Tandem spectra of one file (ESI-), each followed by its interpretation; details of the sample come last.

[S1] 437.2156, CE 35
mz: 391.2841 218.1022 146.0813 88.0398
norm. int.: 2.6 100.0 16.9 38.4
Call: Composition C18H33N2O10-; not identified further. Likely class: Organooxygen compounds. RT = 5.1 min

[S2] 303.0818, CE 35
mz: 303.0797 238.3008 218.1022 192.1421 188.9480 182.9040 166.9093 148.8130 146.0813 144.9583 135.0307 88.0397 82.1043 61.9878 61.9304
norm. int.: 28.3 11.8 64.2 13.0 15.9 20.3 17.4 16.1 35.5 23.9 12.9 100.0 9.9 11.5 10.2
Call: Composition C9H16N2NaO8-; not identified further. Another ion of the same compound would help confirm this. RT = 5.1 min

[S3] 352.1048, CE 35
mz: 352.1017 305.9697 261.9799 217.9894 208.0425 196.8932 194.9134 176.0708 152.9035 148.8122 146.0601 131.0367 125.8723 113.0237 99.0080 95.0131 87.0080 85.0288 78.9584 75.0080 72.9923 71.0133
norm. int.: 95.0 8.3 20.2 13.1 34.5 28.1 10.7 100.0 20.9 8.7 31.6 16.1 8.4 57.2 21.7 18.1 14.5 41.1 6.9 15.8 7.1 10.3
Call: Likely formula C16H19NO8 ([M-H]-, ion C16H18NO8-). RT = 5.2 min.
Possible structures for C16H19NO8 [M-H]- (probability): O=C(O)C1OC(Oc2ccc3[nH]cc(CCO)c3c2)C(O)C(O)C1O: 13%; other: 87%

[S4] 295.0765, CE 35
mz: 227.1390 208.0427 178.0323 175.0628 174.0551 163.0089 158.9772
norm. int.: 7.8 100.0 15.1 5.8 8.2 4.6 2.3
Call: Tentative composition C13H15N2O4S-. RT = 5.2 min

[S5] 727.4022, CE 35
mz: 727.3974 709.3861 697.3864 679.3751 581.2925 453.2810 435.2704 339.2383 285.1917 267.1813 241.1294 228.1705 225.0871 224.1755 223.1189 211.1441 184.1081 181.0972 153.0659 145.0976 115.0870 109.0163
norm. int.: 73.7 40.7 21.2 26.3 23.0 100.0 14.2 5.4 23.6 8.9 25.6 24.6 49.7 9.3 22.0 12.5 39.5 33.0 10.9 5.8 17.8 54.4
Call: Likely formula C32H56N8O11 ([M-H]-, ion C32H55N8O11-). Likely class: Polypeptides. RT = 5.2 min.
Possible structures for C32H56N8O11 [M-H]- (probability): CC(C)CC(NC(=O)C(N)C(C)C)C(=O)NC(CO)C(=O)N1CCCC1C(=O)NC(C)C(=O)NC(CC(=O)O)C(=O)NC(CCCCN)C(=O)O: 11%; other: 89%

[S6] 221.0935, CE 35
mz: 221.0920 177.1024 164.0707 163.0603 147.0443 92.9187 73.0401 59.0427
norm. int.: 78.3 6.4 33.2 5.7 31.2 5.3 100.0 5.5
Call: Composition C11H13N2O3-; not identified further. Likely class: Carboxylic acids and derivatives. RT = 5.4 min

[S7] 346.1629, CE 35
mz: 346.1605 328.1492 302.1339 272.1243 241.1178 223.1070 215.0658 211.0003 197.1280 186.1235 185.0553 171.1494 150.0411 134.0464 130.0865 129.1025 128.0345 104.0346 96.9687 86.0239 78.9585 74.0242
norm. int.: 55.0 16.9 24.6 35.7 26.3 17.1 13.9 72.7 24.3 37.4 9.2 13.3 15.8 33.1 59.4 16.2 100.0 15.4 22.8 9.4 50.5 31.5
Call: Composition C14H24N3O7-; not identified further. RT = 5.4 min

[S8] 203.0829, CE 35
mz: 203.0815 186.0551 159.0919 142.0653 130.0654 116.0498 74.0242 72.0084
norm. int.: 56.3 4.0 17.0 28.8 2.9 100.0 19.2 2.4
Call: Composition C11H11N2O2-; not identified further. Likely class: Indoles and derivatives. RT = 5.4 min

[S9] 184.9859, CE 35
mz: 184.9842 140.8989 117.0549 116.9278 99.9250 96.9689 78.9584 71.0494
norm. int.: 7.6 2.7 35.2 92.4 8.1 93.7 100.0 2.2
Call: Composition C3H6O7P-; not identified further. RT = 5.5 min

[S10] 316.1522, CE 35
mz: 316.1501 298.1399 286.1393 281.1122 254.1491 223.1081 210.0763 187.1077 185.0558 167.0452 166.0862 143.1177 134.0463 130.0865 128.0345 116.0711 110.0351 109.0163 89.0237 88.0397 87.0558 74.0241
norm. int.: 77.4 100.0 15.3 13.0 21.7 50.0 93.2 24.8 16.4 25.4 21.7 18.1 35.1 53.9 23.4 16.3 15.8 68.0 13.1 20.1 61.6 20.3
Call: Likely formula C13H23N3O6 ([M-H]-, ion C13H22N3O6-). RT = 5.5 min

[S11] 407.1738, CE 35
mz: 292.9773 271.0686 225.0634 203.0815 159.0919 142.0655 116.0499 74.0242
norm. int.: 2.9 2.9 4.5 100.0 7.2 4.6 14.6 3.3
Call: Composition C22H23N4O4-; not identified further. Likely class: Carboxylic acids and derivatives. RT = 5.5 min

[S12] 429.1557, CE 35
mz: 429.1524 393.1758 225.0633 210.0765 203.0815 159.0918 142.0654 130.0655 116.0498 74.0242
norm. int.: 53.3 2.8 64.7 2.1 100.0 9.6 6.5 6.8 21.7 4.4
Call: Composition C22H22N4NaO4-; not identified further. Another ion of the same compound would help confirm this. RT = 5.5 min

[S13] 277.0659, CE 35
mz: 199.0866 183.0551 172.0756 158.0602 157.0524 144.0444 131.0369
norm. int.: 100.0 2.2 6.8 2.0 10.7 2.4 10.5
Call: Likely formula C13H14N2O3S ([M-H]-, ion C13H13N2O3S-). RT = 5.6 min.
Possible structures for C13H14N2O3S [M-H]- (probability): O=C(O)C1CSC(Cc2c[nH]c3ccc(O)cc23)N1: 18%; other: 82%

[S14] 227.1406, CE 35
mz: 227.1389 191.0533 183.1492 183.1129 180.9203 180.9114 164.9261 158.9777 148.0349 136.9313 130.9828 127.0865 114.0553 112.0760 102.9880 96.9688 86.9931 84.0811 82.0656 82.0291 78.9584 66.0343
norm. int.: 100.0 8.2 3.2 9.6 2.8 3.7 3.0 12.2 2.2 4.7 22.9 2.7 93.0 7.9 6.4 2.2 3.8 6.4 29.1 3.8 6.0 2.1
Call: Composition C11H19N2O3-; not identified further. Likely class: Carboxylic acids and derivatives. RT = 5.7 min

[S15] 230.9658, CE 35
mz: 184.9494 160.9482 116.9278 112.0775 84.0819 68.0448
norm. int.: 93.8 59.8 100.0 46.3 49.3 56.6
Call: Not annotated. RT = 5.7 min

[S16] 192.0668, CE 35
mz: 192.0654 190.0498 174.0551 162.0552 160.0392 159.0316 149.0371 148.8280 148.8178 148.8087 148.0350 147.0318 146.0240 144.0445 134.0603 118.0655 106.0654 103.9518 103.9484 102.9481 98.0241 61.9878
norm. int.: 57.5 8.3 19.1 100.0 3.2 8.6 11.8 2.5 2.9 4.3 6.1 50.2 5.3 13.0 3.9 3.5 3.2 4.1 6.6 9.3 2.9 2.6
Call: Likely formula C10H11NO3 ([M-H]-, ion C10H10NO3-). RT = 5.7 min

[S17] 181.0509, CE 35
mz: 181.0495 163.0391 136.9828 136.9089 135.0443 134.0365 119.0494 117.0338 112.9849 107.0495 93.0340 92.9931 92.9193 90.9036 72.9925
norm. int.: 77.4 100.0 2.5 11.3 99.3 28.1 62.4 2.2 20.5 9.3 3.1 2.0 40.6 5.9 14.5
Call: C9H10O4, seen as [M-H]-. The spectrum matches Hydroxyphenyllactic acid, O=C(O)C(O)Cc1ccc(O)cc1 (MSI level 2). The isomer 4-Hydroxyphenyllactic acid (CC(O)(C(=O)O)c1ccc(O)cc1) fits about as well. Compound class: Phenylpropanoids and polyketides > Phenylpropanoic acids. RT = 5.7 min

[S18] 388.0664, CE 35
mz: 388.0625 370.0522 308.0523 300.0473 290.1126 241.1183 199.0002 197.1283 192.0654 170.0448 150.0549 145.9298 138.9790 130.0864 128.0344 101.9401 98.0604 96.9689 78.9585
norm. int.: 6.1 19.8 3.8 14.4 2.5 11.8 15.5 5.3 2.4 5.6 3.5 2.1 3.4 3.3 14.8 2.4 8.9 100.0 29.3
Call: Likely formula C11H20NO12P ([M-H]-, ion C11H19NO12P-). RT = 5.7 min.
Possible structures for C11H20NO12P [M-H]- (probability): 5-N-Acetyl-9-O-phospho-neuraminic acid, CC(=O)NC1C(O)CC(O)(C(=O)O)OC1C(O)C(O)COP(=O)(O)O: 12%; CC(=O)NC(C(O)CC(=O)C(=O)O)C(O)C(O)C(O)COP(=O)(O)O: 5%; NC(CCC(=O)OC(C=O)C(O)C(O)C(O)COP(=O)(O)O)C(=O)O: 4%; other: 79%

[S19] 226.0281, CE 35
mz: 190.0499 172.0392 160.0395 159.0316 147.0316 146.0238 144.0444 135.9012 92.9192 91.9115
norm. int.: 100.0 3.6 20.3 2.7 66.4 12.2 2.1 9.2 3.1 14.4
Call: Composition C10H9ClNO3-; not identified further. RT = 5.9 min

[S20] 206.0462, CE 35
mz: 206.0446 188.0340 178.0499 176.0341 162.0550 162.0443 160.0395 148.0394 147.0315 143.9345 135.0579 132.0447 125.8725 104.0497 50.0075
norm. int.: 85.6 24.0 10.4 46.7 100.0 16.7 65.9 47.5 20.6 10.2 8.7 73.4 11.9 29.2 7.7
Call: Level 3: related to the [M-H]- ion of 5-hydroxyindole-3-acetic acid, O=C(O)Cc1c[nH]c2ccc(O)cc12, with +O (+15.9949 Da). That gives C10H9NO4 ([M-H]-). The formula is firmer than the structure. RT = 5.9 min

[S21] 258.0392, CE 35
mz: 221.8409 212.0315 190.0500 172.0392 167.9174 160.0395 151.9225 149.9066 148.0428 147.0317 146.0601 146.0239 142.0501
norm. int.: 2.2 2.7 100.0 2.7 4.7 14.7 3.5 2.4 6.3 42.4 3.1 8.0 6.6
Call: Likely formula C10H9NO3 ([M-H+HCOONa]-, ion C11H9NNaO5-). Another ion of the same compound would help confirm this. RT = 6.0 min

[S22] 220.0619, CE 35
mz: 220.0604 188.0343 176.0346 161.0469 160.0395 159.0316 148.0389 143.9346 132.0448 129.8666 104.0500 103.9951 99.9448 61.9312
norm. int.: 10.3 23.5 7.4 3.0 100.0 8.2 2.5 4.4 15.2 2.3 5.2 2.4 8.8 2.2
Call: Composition C11H10NO4-; not identified further. RT = 6.0 min

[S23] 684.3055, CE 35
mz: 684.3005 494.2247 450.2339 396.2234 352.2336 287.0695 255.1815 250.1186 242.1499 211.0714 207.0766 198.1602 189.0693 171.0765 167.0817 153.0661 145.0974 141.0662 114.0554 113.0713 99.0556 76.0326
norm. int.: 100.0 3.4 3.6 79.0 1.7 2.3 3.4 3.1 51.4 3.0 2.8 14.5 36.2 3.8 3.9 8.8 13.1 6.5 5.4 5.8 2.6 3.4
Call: Likely formula C29H47N7O10S ([M-H]-, ion C29H46N7O10S-). Likely class: Polypeptides. RT = 6.0 min.
Possible structures for C29H47N7O10S [M-H]- (probability): CSCCC(NC(C)=O)C(=O)NC(CC(=O)O)C(=O)N1CCCC1C(=O)NCC(=O)N1CCCC1C(=O)NC(CCCCN)C(=O)O (in silico): 19%; other: 81%

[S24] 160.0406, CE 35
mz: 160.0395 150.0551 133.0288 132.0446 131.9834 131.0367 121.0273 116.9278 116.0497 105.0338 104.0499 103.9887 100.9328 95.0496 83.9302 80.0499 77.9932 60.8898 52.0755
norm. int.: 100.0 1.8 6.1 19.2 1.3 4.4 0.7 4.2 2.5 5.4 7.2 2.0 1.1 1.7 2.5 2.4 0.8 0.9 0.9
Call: Likely formula C9H7NO2 ([M-H]-, ion C9H6NO2-). RT = 6.0 min

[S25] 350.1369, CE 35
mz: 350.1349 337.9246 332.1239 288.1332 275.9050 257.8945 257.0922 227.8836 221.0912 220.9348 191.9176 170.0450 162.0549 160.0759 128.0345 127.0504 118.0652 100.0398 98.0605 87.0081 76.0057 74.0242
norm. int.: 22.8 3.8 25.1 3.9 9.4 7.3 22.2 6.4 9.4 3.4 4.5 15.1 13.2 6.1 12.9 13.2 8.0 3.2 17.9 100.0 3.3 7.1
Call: Likely formula C16H21N3O6 ([M-H]-, ion C16H20N3O6-). RT = 6.1 min.
Possible structures for C16H21N3O6 [M-H]- (probability): Glu-Phe-Gly, NC(CCC(=O)O)C(=O)NC(Cc1ccccc1)C(=O)NCC(=O)O: 13%; other: 87%

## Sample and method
Organism or sample type: Homo sapiens
Instrument: Thermo Fusion Tribrid Orbitrap
Material: colon biopsy
Treatment: none (non-IBD control)
Clinical group: non-IBD control
Sample: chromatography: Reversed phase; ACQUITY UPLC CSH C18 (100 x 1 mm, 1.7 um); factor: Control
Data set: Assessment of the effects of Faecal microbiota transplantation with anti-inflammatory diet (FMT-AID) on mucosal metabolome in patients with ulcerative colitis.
